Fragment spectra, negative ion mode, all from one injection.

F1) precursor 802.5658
74.8997/39 168.0432/71(C4H11NO4P-) 253.2173/322(C16H29O2-) 255.2336/479(C16H31O2-) 279.2331/999 280.2386/56 281.2499/488(C18H33O2-) 282.2527/142 291.9419/42 309.2800/289(C20H37O2-) 310.2844/169 596.5356/39 742.5480/281
Annotation?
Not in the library, but it fragments like PS 35:0 offset by +26.0157 = +C2H2. Formula C43H82NO10P, [M-H]-. Treat the relationship as a lead only. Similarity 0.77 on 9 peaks.

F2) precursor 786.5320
78.9588/181(O3P-) 96.9697/56(H2O4P-) 152.9960/367(C3H6O5P-) 253.2175/999(C16H29O2-) 255.2334/319(C16H31O2-) 279.2328/159(C18H31O2-) 281.2489/197(C18H33O2-) 283.2646/544(C18H35O2-) 309.2803/46(C20H37O2-) 417.2422/67 419.2577/164(C21H40O6P-) 437.2656/83 452.2771/41(C21H43NO7P-) 688.4943/205(C37H71NO8P- (C5H6O2 lost)) 699.4992/201(C39H72O8P- (C3H5NO2 lost)) 786.5315/41(C42H77NO10P- (precursor))
Identity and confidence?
Likely formula C42H78NO10P ([M-H]-, ion C42H77NO10P-). Likely class: Glycerophospholipids.

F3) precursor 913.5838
70.9718/22 78.9588/182(O3P-) 96.9699/189(H2O4P-) 123.9863/25 149.9329/24 152.9958/167(C3H6O5P-) 223.0018/174(C6H8O7P-) 241.0123/550(C6H10O8P-) 283.2650/373(C18H35O2-) 297.0389/44(C9H14O9P-) 305.2486/344(C20H33O2-) 309.2807/430(C20H37O2-) 331.2645/310(C22H35O2-) 419.2593/35(C28H35O3-) 445.2757/49(C30H37O3-) 581.3126/38 607.3226/112 913.5862/999(C49H86O13P- (precursor))
Best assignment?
Level 3: PI 40:4 | C49H87O13P | [M-H]-.

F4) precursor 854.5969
80.9284/54 96.9697/267(H2O4P-) 108.8802/64 132.0792/61 213.2440/75 255.2313/174 279.2311/147 281.2490/452(C18H33O2-) 305.2486/999(C20H33O2-) 307.2634/92(C20H35O2-) 331.2644/135(C22H35O2-) 547.9120/67 548.9242/67 794.5743/390(C45H81NO8P- (C2H4O2 lost))
Which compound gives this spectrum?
Head-group and chain ions give phosphatidylcholine: PC 18:1_20:3, C46H84NO8P, [M+HCOO]-. Double-bond positions are not determined.

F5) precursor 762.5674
116.1476/30 220.8951/35 227.2020/844(C14H27O2-) 253.2175/999(C16H29O2-) 254.2206/54 255.2327/56(C16H31O2-) 281.2484/145(C18H33O2-) 466.3287/54 492.3509/56 702.5493/459
Annotation?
Likely formula C40H80NO7P ([M+HCOO]-, ion C41H81NO9P-). Likely class: Glycerophospholipids.

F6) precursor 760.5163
62.0323/35 78.9587/295(O3P-) 136.9514/36 152.9957/519(C3H6O5P-) 162.0980/38 251.2017/195(C16H27O2-) 253.2175/307(C16H29O2-) 253.2455/36 255.2328/408(C16H31O2-) 281.2490/183(C18H33O2-) 283.2645/999(C18H35O2-) 389.2069/56 391.2250/166(C19H36O6P-) 419.2575/326(C21H40O6P-) 437.2692/71(C21H42O7P-) 539.6702/40 557.7150/44 632.7701/42 673.4857/438 701.5671/81
Best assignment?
Lipid: PS 34:1 (C40H76NO10P, [M-H]-).

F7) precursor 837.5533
78.9586/128(O3P-) 152.9960/232(C3H6O5P-) 223.0013/121(C6H8O7P-) 241.0120/474(C6H10O8P-) 255.2331/825(C16H31O2-) 259.0224/80(C6H12O9P-) 283.2647/812(C18H35O2-) 297.0375/72(C9H14O9P-) 304.2373/40 391.2261/28 419.2547/182 553.2757/69 581.3102/141(C27H50O11P-) 599.3192/31 837.5543/999(C43H82O13P- (precursor))
Identity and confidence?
[M-H]- of PI 16:0_18:0, C43H83O13P (rule-based lipid annotation).

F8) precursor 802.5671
152.9963/41(C3H6O5P-) 168.0434/49(C4H11NO4P-) 224.0694/42(C7H15NO5P-) 253.2177/500(C16H29O2-) 255.2332/434(C16H31O2-) 279.2332/975(C18H31O2-) 281.2489/999(C18H33O2-) 282.2524/397 309.2803/505(C20H37O2-) 310.2838/411 480.3083/43(C23H47NO7P-) 742.5428/301(C41H77NO8P- (C2H4O2 lost)) 802.5723/182
Annotation?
Lipid: PC 34:2 (C42H80NO8P, [M+HCOO]-).

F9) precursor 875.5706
78.9589/95(O3P-) 152.9956/195(C3H6O5P-) 223.0014/85(C6H8O7P-) 241.0122/470(C6H10O8P-) 283.2648/629(C18H35O2-) 293.2493/906(C19H33O2-) 413.7021/74 419.2614/95 460.7492/60 471.1656/54 581.3116/94(C27H50O11P-) 627.9729/65 832.3593/62 875.5720/999(C46H84O13P- (precursor))
What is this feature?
Fragments are those of a phosphatidylinositol. Mass fits PI 18:0_19:2, C46H85O13P, as [M-H]-.

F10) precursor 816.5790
96.9694/58(H2O4P-) 221.1835/60 253.2174/103(C16H29O2-) 253.7582/47 267.2333/999(C17H31O2-) 279.2340/54(C18H31O2-) 281.2488/952(C18H33O2-) 295.2633/69(C19H35O2-) 521.7192/53 614.4583/50(C34H65NO6P-) 756.5625/405
Identity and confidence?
Likely formula C43H82NO8P ([M+HCOO]-, ion C44H83NO10P-). Likely class: Glycerophospholipids.

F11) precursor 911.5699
152.9957/148(C3H6O5P-) 188.1815/62 223.0008/105(C6H8O7P-) 241.0120/538(C6H10O8P-) 244.1543/75 283.2651/647(C18H35O2-) 285.2582/83(C21H33-) 329.2490/295(C22H33O2-) 448.3441/88 505.1269/73 522.9988/76 581.3063/134 843.6293/87 895.7667/76 905.1406/93 911.5663/999(C49H84O13P- (precursor))
What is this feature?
Fragments are those of a phosphatidylinositol. Mass fits PI 18:0_22:5, C49H85O13P, as [M-H]-.

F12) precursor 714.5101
253.2175/999(C16H29O2-) 281.2487/735(C18H33O2-) 478.2933/42(C23H45NO7P-) 714.5098/77(C39H73NO8P- (precursor))
Annotation?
phosphatidylethanolamine; PE 16:1_18:1; C39H74NO8P; [M-H]-. Double-bond positions are not determined.

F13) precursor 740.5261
140.0118/47(C2H7NO4P-) 253.2189/44 279.2332/999(C18H31O2-) 281.2489/459(C18H33O2-) 307.2659/49 740.5266/86(C41H75NO8P- (precursor))
Identity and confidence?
[M-H]- of PE 18:1_18:2, C41H76NO8P (rule-based lipid annotation). Chain lengths come from the fragments; sn-positions and double-bond positions are open.

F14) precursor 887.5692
78.9587/136(O3P-) 96.9695/48(H2O4P-) 152.9960/242(C3H6O5P-) 223.0018/110(C6H8O7P-) 241.0123/557(C6H10O8P-) 259.0227/40(C6H12O9P-) 281.2488/42(C18H33O2-) 283.2646/749(C18H35O2-) 297.0405/64(C16H9O6-) 305.2489/819(C20H33O2-) 315.0498/32 419.2574/161(C21H40O6P-) 581.3108/132(C27H50O11P-) 599.3217/34(C27H52O12P-) 887.5698/999(C47H84O13P- (precursor))
Identity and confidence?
Fragments are those of a phosphatidylinositol. Mass fits PI 18:0_20:3, C47H85O13P, as [M-H]-.

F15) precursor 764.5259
64.0273/31 140.0122/57(C2H7NO4P-) 147.8535/31 196.0379/43(C5H11NO5P-) 227.2018/64(C14H27O2-) 228.2059/59 241.2182/49(C15H29O2-) 259.2441/49(C19H31-) 281.2488/622(C18H33O2-) 303.2335/999(C20H31O2-) 347.2382/36 478.2928/37 581.0128/44 750.7206/34 764.5300/45(C43H75NO8P- (precursor))
Which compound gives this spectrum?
Fragments are those of a phosphatidylethanolamine. Mass fits PE 18:1_20:4, C43H76NO8P, as [M-H]-.

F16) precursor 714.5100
140.0121/58(C2H7NO4P-) 253.2175/334(C16H29O2-) 255.2332/318(C16H31O2-) 279.2331/999(C18H31O2-) 281.2488/165(C18H33O2-) 714.5130/98(C39H73NO8P- (precursor))
Best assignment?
Fragments are those of a phosphatidylethanolamine. Mass fits PE 34:2, C39H74NO8P, as [M-H]-.

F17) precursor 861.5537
78.9588/115(O3P-) 96.9696/32 152.9960/231(C3H6O5P-) 223.0014/137(C6H8O7P-) 241.0122/562(C6H10O8P-) 259.0223/46(C6H12O9P-) 279.2331/998(C18H31O2-) 283.2645/828(C18H35O2-) 297.0385/96(C9H14O9P-) 315.0496/41(C9H16O10P-) 419.2574/179(C21H40O6P-) 581.3092/152(C27H50O11P-) 599.3207/38 861.5544/999(C45H82O13P- (precursor))
Which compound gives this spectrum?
[M-H]- of PI 18:0_18:2, C45H83O13P (rule-based lipid annotation).

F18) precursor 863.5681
78.9588/263(O3P-) 96.9699/128(H2O4P-) 105.9422/46 152.9961/134(C3H6O5P-) 223.0012/81(C6H8O7P-) 241.0130/403(C6H10O8P-) 258.1272/67(C16H18O3-•) 264.8090/58 281.2482/581(C18H33O2-) 283.2645/454(C18H35O2-) 303.2335/234(C20H31O2-) 304.2360/143 309.2801/80(C20H37O2-) 474.0381/65 599.6332/66 765.5313/111(C40H78O11P- (C5H6O2 lost)) 863.5694/999(C45H84O13P- (precursor))
Best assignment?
Lipid: PI 18:0_18:1 (C45H85O13P, [M-H]-).

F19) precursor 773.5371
152.9959/65(C3H6O5P-) 255.2331/62(C16H31O2-) 279.2324/61(C18H31O2-) 281.2489/999(C18H33O2-) 282.2520/38 307.2648/168(C20H35O2-) 773.5378/237(C42H78O10P- (precursor))
Annotation?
[M-H]- of PG 18:1_18:1, C42H79O10P (rule-based lipid annotation).

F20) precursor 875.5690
104.1237/102 152.9957/133(C3H6O5P-) 241.0126/833(C6H10O8P-) 281.2492/620(C18H33O2-) 295.2641/583(C19H35O2-) 307.2618/134 315.7986/128 799.3779/129 875.5668/999(C46H84O13P- (precursor))
What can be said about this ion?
Head-group and chain ions give phosphatidylinositol: PI 18:1_19:1, C46H85O13P, [M-H]-.

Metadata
Source: Homo sapiens
Mass spectrometer: Thermo Q Exactive Orbitrap
This injection: method: negative polarity, reversed-phase C18; material: LNCaP AI cells; strain: LNCaP AI; extract: butanol-methanol (1:1); chromatography: Reversed phase; Acquity CSH C18 (100 x 2.1mm, 1.7um)
Study: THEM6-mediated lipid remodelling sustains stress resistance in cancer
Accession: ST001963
